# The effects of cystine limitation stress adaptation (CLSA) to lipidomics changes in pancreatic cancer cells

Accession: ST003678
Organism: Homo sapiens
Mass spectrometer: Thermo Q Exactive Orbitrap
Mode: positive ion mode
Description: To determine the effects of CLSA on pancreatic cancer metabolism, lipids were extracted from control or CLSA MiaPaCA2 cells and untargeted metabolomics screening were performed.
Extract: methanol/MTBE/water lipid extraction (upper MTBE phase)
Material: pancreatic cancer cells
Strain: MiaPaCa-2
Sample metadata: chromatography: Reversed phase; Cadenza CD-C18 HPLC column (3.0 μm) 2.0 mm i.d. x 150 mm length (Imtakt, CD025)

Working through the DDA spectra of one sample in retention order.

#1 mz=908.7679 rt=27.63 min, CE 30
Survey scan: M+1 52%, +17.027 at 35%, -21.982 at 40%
Abundant: 67.055 [C5H7+],69.071 [C5H9+],71.086 [C5H11+],81.070 [C6H9+],83.086 [C6H11+],85.102 [C6H13+],95.086 [C7H11+],97.102 [C7H13+],109.102 [C8H13+],563.503 [C36H67O4+]
Result: The ion is C58H102NO6+. Class: Glycerolipids. Confidence 1.00.

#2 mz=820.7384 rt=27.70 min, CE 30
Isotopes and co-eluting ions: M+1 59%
Abundant: 57.071 [C4H9+],69.071 [C5H9+],71.086 [C5H11+],81.070 [C6H9+],83.086 [C6H11+],95.086 [C7H11+],97.102 [C7H13+],109.101 [C8H13+],521.456 [C33H61O4+],549.488 [C35H65O4+]
Result: triacylglycerol; TG 48:2; C51H94O6; [M+NH4]+. Only the total of carbons and double bonds is known.

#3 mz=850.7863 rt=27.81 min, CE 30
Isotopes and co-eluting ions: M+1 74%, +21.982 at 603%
Abundant: 74.097 [C4H12N+]
Low abundance: 60.082
Result: The ion is C53H104NO6+. Confidence 0.91.

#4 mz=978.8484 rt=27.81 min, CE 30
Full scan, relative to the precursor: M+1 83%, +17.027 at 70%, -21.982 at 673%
Abundant: 74.097 [C4H12N+]
Low abundance: 88.113,102.128 [C6H16N+]
Result: The ion is C63H112NO6+. Confidence 0.97.

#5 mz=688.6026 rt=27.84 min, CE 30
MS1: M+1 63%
Abundant: 135.117 [C10H15+],147.117 [C11H15+],161.132 [C12H17+],369.351 [C27H45+]
Less abundant: 81.070 [C6H9+],95.086 [C7H11+],109.102 [C8H13+],149.133 [C11H17+],175.148 [C13H19+],243.211 [C18H27+]
Result: Lipid: CE 20:5 (C47H74O2, [M+NH4]+).

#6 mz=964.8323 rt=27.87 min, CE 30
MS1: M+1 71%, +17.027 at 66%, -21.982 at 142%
Abundant: 88.113,102.128
Less abundant: 69.034 [C4H5O+],74.097,85.102 [C6H13+],95.086 [C7H11+]
Low abundance: 67.055 [C5H7+],81.070 [C6H9+],105.070 [C8H9+],109.102 [C8H13+]
Result: The ion is C62H110NO6+. Confidence 0.93.

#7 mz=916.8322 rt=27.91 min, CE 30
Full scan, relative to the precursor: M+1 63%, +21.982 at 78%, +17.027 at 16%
Abundant: 74.097,88.113
Low abundance: 71.086 [C5H11+],102.128,184.073
Result: The ion is C58H110NO6+. Confidence 0.93.

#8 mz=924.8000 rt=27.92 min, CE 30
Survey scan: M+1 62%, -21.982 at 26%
Abundant: 67.055 [C5H7+],69.071 [C5H9+],81.070 [C6H9+],83.086 [C6H11+],93.070 [C7H9+],95.086 [C7H11+],97.102 [C7H13+],109.102 [C8H13+],121.101 [C9H13+],135.117 [C10H15+]
Result: Best ion formula, uncertain: C59H106NO6+.

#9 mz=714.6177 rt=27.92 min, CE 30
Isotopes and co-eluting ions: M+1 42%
Abundant: 81.070 [C6H9+],95.086 [C7H11+],109.102 [C8H13+],145.101 [C11H13+],147.117 [C11H15+],159.117 [C12H15+],161.132 [C12H17+],175.148 [C13H19+],367.336 [C27H43+],369.351 [C27H45+]
Result: cholesteryl ester; CE 22:6; C49H76O2; [M+NH4]+.

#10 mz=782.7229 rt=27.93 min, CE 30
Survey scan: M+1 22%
Abundant: 57.071 [C4H9+],71.086 [C5H11+],81.070 [C6H9+],83.086 [C6H11+],85.102 [C6H13+],95.086 [C7H11+],109.102 [C8H13+],509.457 [C32H61O4+],523.472 [C33H63O4+],537.488 [C34H65O4+]
Result: The ion is C48H96NO6+. Class: Glycerolipids. Confidence 1.00.

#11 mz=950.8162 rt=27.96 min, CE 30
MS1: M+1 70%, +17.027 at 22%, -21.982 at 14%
Abundant: 67.055 [C5H7+],69.071 [C5H9+],81.070 [C6H9+],83.086 [C6H11+],93.070 [C7H9+],95.086 [C7H11+],97.102 [C7H13+],109.101 [C8H13+],121.101 [C9H13+],135.117 [C10H15+]
Result: triacylglycerol; TG 58:7; C61H104O6; [M+NH4]+.

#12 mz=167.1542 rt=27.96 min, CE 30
Abundant: 167.154 [C10H19N2+ precursor]
Low abundance: 83.061 [C4H7N2+ (loss of C6H12)],97.076 [C5H9N2+ (loss of C5H10)],107.086 [C8H11+ (loss of C2H8N2)],109.065,121.101 [C9H13+ (loss of CH6N2)],125.107 [C7H13N2+ (loss of C3H6)],149.023,149.096,150.128 [C10H16N+ (loss of NH3)]
Result: The ion is C10H19N2+. Confidence 0.94.

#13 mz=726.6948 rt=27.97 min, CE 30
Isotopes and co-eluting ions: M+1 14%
Abundant: 57.071 [C4H9+],71.086 [C5H11+],85.102 [C6H13+],95.086 [C7H11+],313.273 [C19H37O3+],453.430 [C29H57O3+]
Less abundant: 81.070 [C6H9+],83.086 [C6H11+],97.102 [C7H13+],109.101 [C8H13+]
Result: The ion is C45H92NO5+. Confidence 1.00.

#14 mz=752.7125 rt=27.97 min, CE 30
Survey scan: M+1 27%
Abundant: 57.071 [C4H9+],71.086 [C5H11+],81.070 [C6H9+],83.086 [C6H11+],85.102 [C6H13+],88.113,95.086 [C7H11+],97.102 [C7H13+],339.290 [C21H39O3+],453.430 [C29H57O3+]
Result: The ion is C47H94NO5+. Class: Glycerolipids. Confidence 0.99.

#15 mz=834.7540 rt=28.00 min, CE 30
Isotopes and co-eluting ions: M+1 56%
Abundant: 69.071 [C5H9+],71.086 [C5H11+],81.070 [C6H9+],83.086 [C6H11+],95.086 [C7H11+],97.102 [C7H13+],109.101 [C8H13+],121.101 [C9H13+],135.117 [C10H15+],563.503 [C36H67O4+]
Result: Lipid: TG 49:2 (C52H96O6, [M+NH4]+). Sum composition; the individual chains are not resolved.

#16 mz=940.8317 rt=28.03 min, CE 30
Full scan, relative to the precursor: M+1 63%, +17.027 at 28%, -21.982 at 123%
Abundant: 67.055 [C5H7+],69.071 [C5H9+],81.070 [C6H9+],83.086 [C6H11+],95.086 [C7H11+],97.102 [C7H13+],102.128,109.102 [C8H13+],121.101 [C9H13+]
Less abundant: 135.117 [C10H15+]
Result: The ion is C60H110NO6+. Class: Glycerolipids. Confidence 0.99.

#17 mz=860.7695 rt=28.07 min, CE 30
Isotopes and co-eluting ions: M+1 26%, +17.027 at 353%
Abundant: 67.055 [C5H7+],69.071 [C5H9+],71.086 [C5H11+],81.070 [C6H9+],83.086 [C6H11+],95.086 [C7H11+],97.102 [C7H13+],109.102 [C8H13+],121.101 [C9H13+],123.117 [C9H15+]
Result: Ion C54H102NO6+, likely [M+NH4]+ of C54H98O6; structure open. Class: Glycerolipids. Confidence 0.97.

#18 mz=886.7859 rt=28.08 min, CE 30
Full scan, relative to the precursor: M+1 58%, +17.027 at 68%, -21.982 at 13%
Abundant: 67.055 [C5H7+],69.071 [C5H9+],71.086 [C5H11+],81.071 [C6H9+],83.086 [C6H11+],95.086 [C7H11+],97.102 [C7H13+],109.102 [C8H13+],121.101 [C9H13+],135.117 [C10H15+]
Result: Best ion formula, uncertain: C56H104NO6+.

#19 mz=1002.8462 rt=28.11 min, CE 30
Abundant: 81.070 [C6H9+],91.055 [C7H7+],93.070 [C7H9+],95.086 [C7H11+],109.102 [C8H13+],121.101 [C9H13+],131.086 [C10H11+],133.101 [C10H13+],170.154 [C10H20NO+],172.206 [C11H26N+]
Result: The ion is C65H112NO6+. Confidence 0.99.

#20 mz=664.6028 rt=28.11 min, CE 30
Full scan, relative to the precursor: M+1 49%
Abundant: 147.117 [C11H15+],161.132 [C12H17+],369.351 [C27H45+]
Less abundant: 81.070 [C6H9+],95.086 [C7H11+],97.102 [C7H13+],109.102 [C8H13+],135.117 [C10H15+],149.132 [C11H17+],175.148 [C13H19+]
Result: Fragments are those of a cholesteryl ester. Mass fits CE 18:3, C45H74O2, as [M+NH4]+.

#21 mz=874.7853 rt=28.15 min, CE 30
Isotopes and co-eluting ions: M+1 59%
Abundant: 67.055 [C5H7+],69.071 [C5H9+],71.086 [C5H11+],81.070 [C6H9+],83.086 [C6H11+],95.086 [C7H11+],97.102 [C7H13+],109.102 [C8H13+],577.511
Less abundant: 123.117 [C9H15+]
Result: The ion is C55H104NO6+. Class: Glycerolipids. Confidence 0.93.

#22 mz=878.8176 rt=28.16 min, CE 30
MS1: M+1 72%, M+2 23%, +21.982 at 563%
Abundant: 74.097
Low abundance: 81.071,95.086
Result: The ion is C55H108NO6+. Confidence 0.96.

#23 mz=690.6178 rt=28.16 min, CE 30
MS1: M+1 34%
Abundant: 135.117 [C10H15+],147.117 [C11H15+],161.132 [C12H17+],369.351 [C27H45+]
Less abundant: 83.086 [C6H11+],95.086 [C7H11+],109.102 [C8H13+],121.101 [C9H13+],149.132 [C11H17+],175.148 [C13H19+]
Result: CE 20:4, C47H76O2, [M+NH4]+; cholesteryl ester by its class-specific fragments.

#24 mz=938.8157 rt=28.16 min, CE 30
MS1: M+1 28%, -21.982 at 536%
Abundant: 67.055 [C5H7+],69.071 [C5H9+],71.086 [C5H11+],81.070 [C6H9+],83.086 [C6H11+],95.086 [C7H11+],97.102 [C7H13+],109.102 [C8H13+],121.101 [C9H13+]
Less abundant: 135.117 [C10H15+]
Result: The ion is C60H108NO6+. Class: Glycerolipids. Confidence 0.93.

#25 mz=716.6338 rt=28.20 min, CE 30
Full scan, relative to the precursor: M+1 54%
Abundant: 135.117 [C10H15+],147.117 [C11H15+],161.132 [C12H17+],369.351 [C27H45+]
Less abundant: 81.070 [C6H9+],95.086 [C7H11+],109.102 [C8H13+],149.132 [C11H17+],175.148 [C13H19+],243.211 [C18H27+]
Result: Level 3: CE 22:5 | C49H78O2 | [M+NH4]+.

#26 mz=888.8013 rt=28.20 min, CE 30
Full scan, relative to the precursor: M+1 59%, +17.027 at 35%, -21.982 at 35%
Abundant: 67.055 [C5H7+],69.071 [C5H9+],81.070 [C6H9+],83.086 [C6H11+],95.086 [C7H11+],97.102 [C7H13+],109.102 [C8H13+],121.101 [C9H13+],135.117 [C10H15+],589.519 [C38H69O4+]
Result: Lipid: TG 53:3 (C56H102O6, [M+NH4]+).

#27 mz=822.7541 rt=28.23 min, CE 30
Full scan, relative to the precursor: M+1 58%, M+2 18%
Abundant: 69.071 [C5H9+],71.086 [C5H11+],81.071 [C6H9+],83.086 [C6H11+],85.102 [C6H13+],95.086 [C7H11+],97.102 [C7H13+],109.102 [C8H13+],549.488 [C35H65O4+],551.504 [C35H67O4+]
Result: triacylglycerol; TG 48:1; C51H96O6; [M+NH4]+.

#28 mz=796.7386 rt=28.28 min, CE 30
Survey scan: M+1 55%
Abundant: 57.071 [C4H9+],71.086 [C5H11+],81.071 [C6H9+],83.086 [C6H11+],85.102 [C6H13+],95.086 [C7H11+],109.102 [C8H13+],523.472 [C33H63O4+],551.504 [C35H67O4+]
Less abundant: 97.102 [C7H13+]
Result: Lipid: TG 46:0 (C49H94O6, [M+NH4]+).

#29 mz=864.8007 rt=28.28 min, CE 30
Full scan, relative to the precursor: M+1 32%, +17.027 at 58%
Abundant: 60.082,67.055 [C5H7+],69.071 [C5H9+],71.086 [C5H11+],81.070 [C6H9+],83.086 [C6H11+],95.086 [C7H11+],97.102 [C7H13+],109.102 [C8H13+],565.510
Result: The ion is C54H106NO6+. Class: Glycerolipids. Confidence 1.00.

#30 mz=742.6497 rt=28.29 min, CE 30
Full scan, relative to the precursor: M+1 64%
Abundant: 135.117 [C10H15+],147.117 [C11H15+],161.132 [C12H17+],369.352 [C27H45+]
Less abundant: 81.071 [C6H9+],95.086 [C7H11+],109.102 [C8H13+],149.133 [C11H17+],175.148 [C13H19+],243.211 [C18H27+]
Result: CE 24:6, C51H80O2, [M+NH4]+; cholesteryl ester by its class-specific fragments. Double-bond position and branching are not determined.
